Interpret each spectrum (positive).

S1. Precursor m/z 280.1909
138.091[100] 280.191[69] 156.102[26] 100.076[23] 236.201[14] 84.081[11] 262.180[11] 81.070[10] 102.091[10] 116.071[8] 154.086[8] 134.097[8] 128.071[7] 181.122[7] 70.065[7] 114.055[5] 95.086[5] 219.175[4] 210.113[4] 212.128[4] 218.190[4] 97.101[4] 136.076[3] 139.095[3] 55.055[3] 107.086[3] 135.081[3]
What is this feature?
Composition C16H26NO3+; not identified further. RT = 4.7 min.
Peak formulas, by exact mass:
  70.065 C4H8N+
  81.070 C6H9+ loss of C10H17NO3
  84.081 C5H10N+ loss of C11H16O3
  95.086 C7H11+ loss of C9H15NO3
  100.076 C5H10NO+ loss of C11H16O2
  102.091 C5H12NO+ loss of C11H14O2
  114.055 C5H8NO2+ loss of C11H18O
  116.071 C5H10NO2+ loss of C11H16O
  128.071 C6H10NO2+ loss of C10H16O
  134.097 C9H12N+ loss of C7H14O3
  138.091 C8H12NO+ loss of C8H14O2
  154.086 C8H12NO2+ loss of C8H14O
  156.102 C8H14NO2+ loss of C8H12O
  181.122 C11H17O2+ loss of C5H9NO
  210.113 C11H16NO3+ loss of C5H10
  212.128 C11H18NO3+ loss of C5H8
  218.190 C15H24N+ loss of CH2O3
  219.175 C15H23O+ loss of CH3NO2
  236.201 C15H26NO+ loss of CO2
  262.180 C16H24NO2+ loss of H2O
  280.191 precursor

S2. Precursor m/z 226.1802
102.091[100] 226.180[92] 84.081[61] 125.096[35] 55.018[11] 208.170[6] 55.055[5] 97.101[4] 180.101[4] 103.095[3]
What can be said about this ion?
Composition C13H24NO2+; not identified further. RT = 4.7 min.
Peak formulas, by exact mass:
  55.018 C3H3O+ loss of C10H21NO
  55.055 C4H7+ loss of C9H17NO2
  84.081 C5H10N+ loss of C8H14O2
  102.091 C5H12NO+ loss of C8H12O
  125.096 C8H13O+ loss of C5H11NO
  208.170 C13H22NO+ loss of H2O
  226.180 precursor

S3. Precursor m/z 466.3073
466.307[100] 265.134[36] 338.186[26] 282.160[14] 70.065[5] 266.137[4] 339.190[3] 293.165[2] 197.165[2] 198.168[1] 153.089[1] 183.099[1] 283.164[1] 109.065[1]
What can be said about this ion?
Not annotated. RT = 4.7 min

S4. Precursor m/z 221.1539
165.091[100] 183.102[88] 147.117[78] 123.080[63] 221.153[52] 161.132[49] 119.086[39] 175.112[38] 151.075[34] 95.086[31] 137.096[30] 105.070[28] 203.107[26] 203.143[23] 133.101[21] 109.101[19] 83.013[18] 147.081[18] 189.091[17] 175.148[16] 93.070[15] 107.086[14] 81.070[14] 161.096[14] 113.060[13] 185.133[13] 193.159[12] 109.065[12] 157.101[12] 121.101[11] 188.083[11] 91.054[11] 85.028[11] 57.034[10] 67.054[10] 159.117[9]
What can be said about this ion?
Composition C14H21O2+; not identified further. RT = 4.7 min.
Peak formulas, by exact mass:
  57.034 C3H5O+ loss of C11H16O
  67.054 C5H7+ loss of C9H14O2
  81.070 C6H9+ loss of C8H12O2
  83.013 C4H3O2+ loss of C10H18
  85.028 C4H5O2+ loss of C10H16
  91.054 C7H7+ loss of C7H14O2
  93.070 C7H9+ loss of C7H12O2
  95.086 C7H11+ loss of C7H10O2
  105.070 C8H9+ loss of C6H12O2
  107.086 C8H11+ loss of C6H10O2
  109.065 C7H9O+ loss of C7H12O
  109.101 C8H13+ loss of C6H8O2
  113.060 C6H9O2+ loss of C8H12
  119.086 C9H11+ loss of C5H10O2
  121.101 C9H13+ loss of C5H8O2
  123.080 C8H11O+ loss of C6H10O
  133.101 C10H13+ loss of C4H8O2
  137.096 C9H13O+ loss of C5H8O
  147.081 C10H11O+ loss of C4H10O
  147.117 C11H15+ loss of C3H6O2
  151.075 C9H11O2+ loss of C5H10
  157.101 C12H13+ loss of C2H8O2
  159.117 C12H15+ loss of C2H6O2
  161.096 C11H13O+ loss of C3H8O
  161.132 C12H17+ loss of C2H4O2
  165.091 C10H13O2+ loss of C4H8
  175.112 C12H15O+ loss of C2H6O
  175.148 C13H19+ loss of CH2O2
  185.133 C14H17+ loss of 2 H2O
  193.159 C13H21O+ loss of CO
  203.143 C14H19O+ loss of H2O
  221.153 precursor

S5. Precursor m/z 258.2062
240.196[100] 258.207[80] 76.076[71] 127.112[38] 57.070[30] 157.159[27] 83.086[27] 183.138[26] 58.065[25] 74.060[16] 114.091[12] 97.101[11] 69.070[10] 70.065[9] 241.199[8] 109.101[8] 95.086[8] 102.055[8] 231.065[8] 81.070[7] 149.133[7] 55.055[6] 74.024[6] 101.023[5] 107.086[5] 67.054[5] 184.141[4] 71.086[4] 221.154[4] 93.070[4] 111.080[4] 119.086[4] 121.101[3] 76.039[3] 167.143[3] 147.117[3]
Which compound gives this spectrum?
Composition C14H28NO3+; not identified further. RT = 4.8 min.
Peak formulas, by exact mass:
  55.055 C4H7+
  57.070 C4H9+
  58.065 C3H8N+
  67.054 C5H7+ loss of C9H21NO3
  69.070 C5H9+ loss of C9H19NO3
  70.065 C4H8N+ loss of C10H20O3
  71.086 C5H11+ loss of C9H17NO3
  74.024 C2H4NO2+ loss of C12H24O
  74.060 C3H8NO+ loss of C11H20O2
  76.076 C3H10NO+ loss of C11H18O2
  81.070 C6H9+ loss of C8H19NO3
  83.086 C6H11+ loss of C8H17NO3
  95.086 C7H11+ loss of C7H17NO3
  97.101 C7H13+ loss of C7H15NO3
  101.023 C4H5O3+ loss of C10H23N
  102.055 C4H8NO2+ loss of C10H20O
  107.086 C8H11+ loss of C6H17NO3
  109.101 C8H13+ loss of C6H15NO3
  114.091 C6H12NO+ loss of C8H16O2
  127.112 C8H15O+ loss of C6H13NO2
  149.133 C11H17+ loss of C3H11NO3
  157.159 C10H21O+ loss of C4H7NO2
  183.138 C11H19O2+ loss of C3H9NO
  240.196 C14H26NO2+ loss of H2O
  258.207 precursor

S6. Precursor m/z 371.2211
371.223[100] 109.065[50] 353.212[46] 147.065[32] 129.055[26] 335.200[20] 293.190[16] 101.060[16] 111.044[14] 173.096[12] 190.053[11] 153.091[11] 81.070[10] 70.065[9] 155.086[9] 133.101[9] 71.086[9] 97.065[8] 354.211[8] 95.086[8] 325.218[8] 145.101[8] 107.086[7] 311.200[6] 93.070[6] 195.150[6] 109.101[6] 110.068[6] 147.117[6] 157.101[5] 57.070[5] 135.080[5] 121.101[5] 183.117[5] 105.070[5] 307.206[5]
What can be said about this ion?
The ion is best explained as C23H31O4+. RT = 4.8 min.
Peak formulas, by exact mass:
  57.070 C4H9+
  71.086 C5H11+
  81.070 C6H9+
  93.070 C7H9+
  95.086 C7H11+
  97.065 C6H9O+
  101.060 C5H9O2+
  105.070 C8H9+
  107.086 C8H11+
  109.065 C7H9O+
  109.101 C8H13+
  111.044 C6H7O2+
  121.101 C9H13+
  129.055 C6H9O3+
  133.101 C10H13+
  135.080 C9H11O+
  145.101 C11H13+
  147.065 C6H11O4+
  147.117 C11H15+
  153.091 C9H13O2+
  155.086 C12H11+
  157.101 C12H13+
  173.096 C12H13O+ loss of C11H18O3
  183.117 C14H15+ loss of C9H16O4
  293.190 C21H25O+ loss of C2H6O3
  307.206 C22H27O+ loss of CH2O2 + H2O
  311.200 C21H27O2+ loss of C2H4O2
  335.200 C23H27O2+ loss of 2 H2O
  353.212 C23H29O3+ loss of H2O
  371.223 precursor

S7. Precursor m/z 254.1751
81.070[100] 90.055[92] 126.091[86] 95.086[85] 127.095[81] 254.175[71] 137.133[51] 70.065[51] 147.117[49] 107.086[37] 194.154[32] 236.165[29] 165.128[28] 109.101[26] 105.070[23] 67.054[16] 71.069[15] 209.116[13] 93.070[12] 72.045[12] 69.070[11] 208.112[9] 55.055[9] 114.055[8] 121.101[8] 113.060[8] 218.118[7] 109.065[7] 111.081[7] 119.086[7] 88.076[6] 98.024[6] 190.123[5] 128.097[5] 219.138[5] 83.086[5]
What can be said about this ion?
Composition C14H24NO3+; not identified further. RT = 4.8 min.
Peak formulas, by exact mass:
  55.055 C4H7+ loss of C10H17NO3
  67.054 C5H7+ loss of C9H17NO3
  69.070 C5H9+ loss of C9H15NO3
  70.065 C4H8N+ loss of C10H16O3
  72.045 C3H6NO+ loss of C11H18O2
  81.070 C6H9+ loss of C8H15NO3
  83.086 C6H11+ loss of C8H13NO3
  88.076 C4H10NO+ loss of C10H14O2
  90.055 C3H8NO2+ loss of C11H16O
  93.070 C7H9+ loss of C7H15NO3
  95.086 C7H11+ loss of C7H13NO3
  98.024 C4H4NO2+ loss of C10H20O
  105.070 C8H9+ loss of C6H15NO3
  107.086 C8H11+ loss of C6H13NO3
  109.065 C7H9O+ loss of C7H15NO2
  109.101 C8H13+ loss of C6H11NO3
  111.081 C7H11O+ loss of C7H13NO2
  113.060 C6H9O2+ loss of C8H15NO
  114.055 C5H8NO2+ loss of C9H16O
  119.086 C9H11+ loss of C5H13NO3
  121.101 C9H13+ loss of C5H11NO3
  126.091 C7H12NO+ loss of C7H12O2
  137.133 C10H17+ loss of C4H7NO3
  147.117 C11H15+ loss of C3H9NO3
  165.128 C11H17O+ loss of C3H7NO2
  190.123 C12H16NO+ loss of C2H8O2
  194.154 C12H20NO+ loss of C2H4O2
  219.138 C14H19O2+ loss of H2O + NH3
  236.165 C14H22NO2+ loss of H2O
  254.175 precursor

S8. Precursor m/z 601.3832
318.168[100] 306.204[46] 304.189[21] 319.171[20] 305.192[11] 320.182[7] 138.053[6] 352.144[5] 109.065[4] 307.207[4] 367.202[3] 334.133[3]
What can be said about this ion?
No annotation. RT = 4.8 min

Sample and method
Organism listed for the study: Alternaria
Instrument: Q Exactive
Sample: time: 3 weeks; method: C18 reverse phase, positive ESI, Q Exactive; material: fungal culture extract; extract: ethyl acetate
Title: Chemical and Genetic Fungal Diversity
